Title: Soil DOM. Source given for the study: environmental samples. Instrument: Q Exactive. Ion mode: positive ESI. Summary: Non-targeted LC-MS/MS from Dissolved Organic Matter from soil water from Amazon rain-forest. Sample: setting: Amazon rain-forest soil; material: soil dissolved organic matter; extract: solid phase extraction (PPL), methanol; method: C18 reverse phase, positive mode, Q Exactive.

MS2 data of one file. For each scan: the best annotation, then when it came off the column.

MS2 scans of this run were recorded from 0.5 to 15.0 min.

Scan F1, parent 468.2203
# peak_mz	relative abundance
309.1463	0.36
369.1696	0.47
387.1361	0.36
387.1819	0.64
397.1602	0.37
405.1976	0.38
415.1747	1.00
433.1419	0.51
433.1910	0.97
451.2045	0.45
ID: Peaks explained: 415.1747 C23H27O7+, 369.1696 C22H25O5+, 309.1463 C20H21O3+. Composition C23H34NO9+; not identified further. Confidence 0.97. RT = 5.75 min

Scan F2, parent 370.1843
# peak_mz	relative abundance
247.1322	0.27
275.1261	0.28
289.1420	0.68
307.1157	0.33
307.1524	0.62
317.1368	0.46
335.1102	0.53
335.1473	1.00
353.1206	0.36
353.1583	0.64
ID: Assigned ions: 335.1473 C18H23O6+, 289.1420 C17H21O4+. C18H28NO7+; most likely C18H24O7 as [M+NH4]+. No structure assigned. Confidence 0.97. RT = 5.33 min

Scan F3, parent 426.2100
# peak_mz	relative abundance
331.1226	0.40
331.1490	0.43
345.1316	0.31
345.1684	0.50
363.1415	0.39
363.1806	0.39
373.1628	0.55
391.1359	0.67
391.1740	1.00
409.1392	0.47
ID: C21H32NO8+; most likely C21H28O8 as [M+NH4]+. No structure assigned. Confidence 0.93. RT = 6.14 min

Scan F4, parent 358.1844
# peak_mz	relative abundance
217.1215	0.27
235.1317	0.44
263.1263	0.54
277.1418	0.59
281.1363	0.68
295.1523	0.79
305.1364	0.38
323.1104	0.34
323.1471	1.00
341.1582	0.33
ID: C17H28NO7+; most likely C17H24O7 as [M+NH4]+. No structure assigned. Confidence 0.95. RT = 5.28 min.
Candidates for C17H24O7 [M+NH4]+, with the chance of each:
- COC(=O)CC1C(=O)OC2OC3(C)CCC4C(C)CCC1C24OO3: 0.14
- other: 0.86

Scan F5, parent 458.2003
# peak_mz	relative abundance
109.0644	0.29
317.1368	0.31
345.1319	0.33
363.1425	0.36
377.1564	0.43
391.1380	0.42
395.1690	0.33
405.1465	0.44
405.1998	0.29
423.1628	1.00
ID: C21H32NO10+; most likely C21H28O10 as [M+NH4]+. No structure assigned. Confidence 0.95. RT = 5.79 min

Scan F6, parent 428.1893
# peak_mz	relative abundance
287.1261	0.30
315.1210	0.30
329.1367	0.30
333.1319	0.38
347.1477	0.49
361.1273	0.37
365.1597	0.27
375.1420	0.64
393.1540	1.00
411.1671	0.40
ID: C20H30NO9+; most likely C20H26O9 as [M+NH4]+. No structure assigned. Confidence 0.97. RT = 5.15 min

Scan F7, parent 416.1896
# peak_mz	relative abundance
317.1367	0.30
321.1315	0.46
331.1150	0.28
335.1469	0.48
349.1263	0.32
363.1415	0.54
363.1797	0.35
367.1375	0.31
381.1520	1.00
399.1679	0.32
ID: Main product ions: 381.1520 C19H25O8+, 367.1375 C18H23O8+, 363.1415 C19H23O7+, 349.1263 C18H21O7+, 335.1469 C18H23O6+, 321.1315 C17H21O6+. C19H30NO9+; most likely C19H26O9 as [M+NH4]+. No structure assigned. Confidence 0.93. RT = 5.75 min

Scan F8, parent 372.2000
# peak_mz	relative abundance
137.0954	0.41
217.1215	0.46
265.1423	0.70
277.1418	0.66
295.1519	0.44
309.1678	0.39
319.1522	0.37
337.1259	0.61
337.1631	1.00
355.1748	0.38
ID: C18H30NO7+; most likely C18H26O7 as [M+NH4]+. No structure assigned. Confidence 0.99. RT = 6.32 min

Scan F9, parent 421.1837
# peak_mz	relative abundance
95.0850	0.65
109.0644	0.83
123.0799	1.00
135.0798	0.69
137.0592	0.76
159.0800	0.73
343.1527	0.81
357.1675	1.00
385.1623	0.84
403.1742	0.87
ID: C22H29O8+; most likely C22H28O8 as [M+H]+. No structure assigned. Confidence 0.83. RT = 5.79 min.
Candidates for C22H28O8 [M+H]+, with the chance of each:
- COC1=C(OC)C(=O)C2(C)C(C1)CC1OC(=O)CC3C(CO)=C(OC)C(=O)C2C13C: 0.26
- other: 0.74

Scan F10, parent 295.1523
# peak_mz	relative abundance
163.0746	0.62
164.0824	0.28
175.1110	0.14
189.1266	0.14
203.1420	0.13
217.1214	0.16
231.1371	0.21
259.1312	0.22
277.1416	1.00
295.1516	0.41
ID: Assigned ions: 277.1416 C16H21O4+, 259.1312 C16H19O3+, 231.1371 C15H19O2+, 163.0746 C10H11O2+. C16H23O5+; most likely C16H22O5 as [M+H]+. No structure assigned. Confidence 0.83. RT = 5.43 min

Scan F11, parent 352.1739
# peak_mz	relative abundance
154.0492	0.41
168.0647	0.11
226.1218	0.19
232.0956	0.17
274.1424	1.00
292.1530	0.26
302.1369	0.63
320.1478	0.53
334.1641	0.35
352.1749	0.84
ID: Composition C18H26NO6+; not identified further. Confidence 1.00. RT = 5.22 min

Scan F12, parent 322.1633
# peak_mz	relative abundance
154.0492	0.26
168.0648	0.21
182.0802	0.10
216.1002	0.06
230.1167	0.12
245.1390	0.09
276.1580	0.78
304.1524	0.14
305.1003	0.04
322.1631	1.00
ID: C17H24NO5+; most likely C17H23NO5 as [M+H]+. No structure assigned. Confidence 0.96. RT = 5.93 min

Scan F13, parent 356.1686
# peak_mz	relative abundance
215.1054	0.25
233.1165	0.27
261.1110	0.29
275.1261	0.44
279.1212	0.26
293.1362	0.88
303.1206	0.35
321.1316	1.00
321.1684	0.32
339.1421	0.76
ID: C17H26NO7+; most likely C17H22O7 as [M+NH4]+. No structure assigned. Confidence 0.97. RT = 5.49 min

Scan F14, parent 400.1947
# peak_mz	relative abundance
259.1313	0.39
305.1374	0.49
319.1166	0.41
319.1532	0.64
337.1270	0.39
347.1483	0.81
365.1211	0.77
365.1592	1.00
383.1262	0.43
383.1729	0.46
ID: Fragments: 365.1592 C19H25O7+, 347.1483 C19H23O6+, 319.1532 C18H23O5+. Composition C19H30NO8+; not identified further. Confidence 1.00. RT = 5.40 min

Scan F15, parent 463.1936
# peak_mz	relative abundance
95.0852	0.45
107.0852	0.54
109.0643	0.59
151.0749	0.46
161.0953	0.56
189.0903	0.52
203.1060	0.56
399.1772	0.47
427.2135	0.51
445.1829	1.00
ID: Main product ions: 445.1829 C24H29O8+, 203.1060 C13H15O2+, 161.0953 C11H13O+, 109.0643 C7H9O+. Composition C24H31O9+; not identified further. Confidence 0.98. RT = 6.18 min

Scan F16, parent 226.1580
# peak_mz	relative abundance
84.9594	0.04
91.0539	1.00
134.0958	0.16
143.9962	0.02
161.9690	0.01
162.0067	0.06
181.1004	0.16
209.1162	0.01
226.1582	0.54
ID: Peaks explained: 181.1004 C14H13+, 134.0958 C9H12N+, 91.0539 C7H7+. Composition C16H20N+; not identified further. Confidence 1.00. RT = 5.26 min

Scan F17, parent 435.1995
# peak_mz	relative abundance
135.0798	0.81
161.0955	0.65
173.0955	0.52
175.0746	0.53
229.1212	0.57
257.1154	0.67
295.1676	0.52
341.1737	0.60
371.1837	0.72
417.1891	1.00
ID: Composition C23H31O8+; not identified further. Confidence 0.99. RT = 6.54 min

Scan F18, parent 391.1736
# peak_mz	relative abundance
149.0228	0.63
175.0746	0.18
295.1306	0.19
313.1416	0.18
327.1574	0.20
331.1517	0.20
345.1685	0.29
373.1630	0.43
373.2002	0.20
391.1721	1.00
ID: Main product ions: 373.1630 C21H25O6+, 149.0228 C8H5O3+. Composition C21H27O7+; not identified further. Confidence 0.99. RT = 6.53 min

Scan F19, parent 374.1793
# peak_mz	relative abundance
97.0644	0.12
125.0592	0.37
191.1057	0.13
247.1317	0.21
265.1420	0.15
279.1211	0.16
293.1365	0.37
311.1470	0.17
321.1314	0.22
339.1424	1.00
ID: Main product ions: 339.1424 C17H23O7+, 321.1314 C17H21O6+, 311.1470 C16H23O6+, 293.1365 C16H21O5+, 247.1317 C15H19O3+, 125.0592 C7H9O2+. C17H28NO8+; most likely C17H24O8 as [M+NH4]+. No structure assigned. Confidence 0.94. RT = 5.39 min

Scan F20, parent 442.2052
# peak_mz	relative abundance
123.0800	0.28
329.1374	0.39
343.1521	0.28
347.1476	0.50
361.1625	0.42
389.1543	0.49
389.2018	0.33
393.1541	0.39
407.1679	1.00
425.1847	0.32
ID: Fragment formulas: 407.1679 C21H27O8+, 347.1476 C19H23O6+. Composition C21H32NO9+; not identified further. Confidence 1.00. RT = 6.31 min

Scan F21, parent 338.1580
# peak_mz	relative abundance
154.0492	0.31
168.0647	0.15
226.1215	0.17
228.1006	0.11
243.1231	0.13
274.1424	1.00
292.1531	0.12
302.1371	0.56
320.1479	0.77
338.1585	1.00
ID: C17H24NO6+; most likely C17H23NO6 as [M+H]+. No structure assigned. Confidence 0.98. RT = 5.57 min

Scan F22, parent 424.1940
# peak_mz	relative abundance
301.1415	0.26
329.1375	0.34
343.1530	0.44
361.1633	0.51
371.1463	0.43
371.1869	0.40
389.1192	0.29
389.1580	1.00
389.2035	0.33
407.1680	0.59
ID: C21H30NO8+; most likely C21H26O8 as [M+NH4]+. No structure assigned. Confidence 0.93. RT = 5.84 min

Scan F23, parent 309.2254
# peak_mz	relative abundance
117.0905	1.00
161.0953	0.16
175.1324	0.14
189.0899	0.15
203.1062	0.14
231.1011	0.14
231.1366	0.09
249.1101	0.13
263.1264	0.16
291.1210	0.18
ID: C15H33O6+; most likely C15H32O6 as [M+H]+. No structure assigned. Confidence 0.96. RT = 5.43 min

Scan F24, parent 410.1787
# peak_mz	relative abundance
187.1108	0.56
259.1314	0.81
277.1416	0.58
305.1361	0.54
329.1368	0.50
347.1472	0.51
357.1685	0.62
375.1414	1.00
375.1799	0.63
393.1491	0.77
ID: C20H28NO8+; most likely C20H24O8 as [M+NH4]+. No structure assigned. Confidence 0.90. RT = 5.57 min

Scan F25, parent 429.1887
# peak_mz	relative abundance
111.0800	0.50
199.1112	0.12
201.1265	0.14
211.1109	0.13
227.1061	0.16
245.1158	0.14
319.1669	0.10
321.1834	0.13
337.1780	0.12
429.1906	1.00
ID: Main product ions: 227.1061 C15H15O2+, 201.1265 C14H17O+, 111.0800 C7H11O+. Composition C24H29O7+; not identified further. Confidence 0.97. RT = 5.89 min

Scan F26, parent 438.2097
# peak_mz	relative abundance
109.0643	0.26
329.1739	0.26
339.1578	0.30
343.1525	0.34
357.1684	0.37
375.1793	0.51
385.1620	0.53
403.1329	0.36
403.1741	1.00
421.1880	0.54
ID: Peaks explained: 403.1741 C22H27O7+, 385.1620 C22H25O6+. C22H32NO8+; most likely C22H28O8 as [M+NH4]+. No structure assigned. Confidence 0.91. RT = 6.44 min

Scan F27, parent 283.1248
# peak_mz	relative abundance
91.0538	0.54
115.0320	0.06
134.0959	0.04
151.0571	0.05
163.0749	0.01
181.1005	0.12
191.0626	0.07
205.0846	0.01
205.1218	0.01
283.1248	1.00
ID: Composition C17H19N2S+; not identified further. Likely class: Benzene and substituted derivatives. Confidence 0.98. RT = 6.60 min

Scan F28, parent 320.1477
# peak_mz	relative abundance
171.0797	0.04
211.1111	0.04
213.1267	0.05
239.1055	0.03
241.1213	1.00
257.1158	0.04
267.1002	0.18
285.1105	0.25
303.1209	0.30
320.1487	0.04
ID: Main product ions: 303.1209 C17H19O5+, 241.1213 C16H17O2+. C17H22NO5+; most likely C17H18O5 as [M+NH4]+. No structure assigned. Confidence 0.97. RT = 5.67 min.
Candidates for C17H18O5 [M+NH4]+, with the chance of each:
- COc1cccc2c1C1OC(=O)C3(CCC=C(C)C2O)OC13 (in silico): 0.08
- Clavilactone I, COc1ccc(O)c2c1C1OC(=O)C3(CCC=C(C)C2)OC13: 0.06
- other: 0.86

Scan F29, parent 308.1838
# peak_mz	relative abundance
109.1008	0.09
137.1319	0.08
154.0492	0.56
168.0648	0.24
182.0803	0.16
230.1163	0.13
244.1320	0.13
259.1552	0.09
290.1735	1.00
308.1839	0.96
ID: Main product ions: 290.1735 C17H24NO3+, 182.0803 C9H12NO3+, 168.0648 C8H10NO3+, 154.0492 C7H8NO3+. C17H26NO4+; most likely C17H25NO4 as [M+H]+. No structure assigned. Confidence 0.99. RT = 6.36 min

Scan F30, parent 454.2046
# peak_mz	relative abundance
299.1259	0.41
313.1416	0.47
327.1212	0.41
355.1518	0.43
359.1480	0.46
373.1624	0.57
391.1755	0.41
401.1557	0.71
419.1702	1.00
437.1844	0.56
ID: C22H32NO9+; most likely C22H28O9 as [M+NH4]+. No structure assigned. Confidence 0.92. RT = 5.69 min

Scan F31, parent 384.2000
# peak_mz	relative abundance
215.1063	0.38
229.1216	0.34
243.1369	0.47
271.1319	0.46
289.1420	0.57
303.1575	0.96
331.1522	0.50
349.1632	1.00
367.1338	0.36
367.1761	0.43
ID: C19H30NO7+; most likely C19H26O7 as [M+NH4]+. No structure assigned. Confidence 0.96. RT = 6.56 min

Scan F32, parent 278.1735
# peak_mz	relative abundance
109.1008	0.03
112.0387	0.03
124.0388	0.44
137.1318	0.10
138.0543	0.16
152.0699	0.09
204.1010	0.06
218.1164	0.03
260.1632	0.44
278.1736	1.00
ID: Fragments: 260.1632 C16H22NO2+, 124.0388 C6H6NO2+. C16H24NO3+; most likely C16H23NO3 as [M+H]+. No structure assigned. Confidence 0.99. RT = 5.73 min

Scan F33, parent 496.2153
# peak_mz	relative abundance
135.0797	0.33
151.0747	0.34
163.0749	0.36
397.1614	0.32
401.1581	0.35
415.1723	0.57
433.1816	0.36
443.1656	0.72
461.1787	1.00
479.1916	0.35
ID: Composition C24H34NO10+; not identified further. Confidence 0.99. RT = 5.49 min
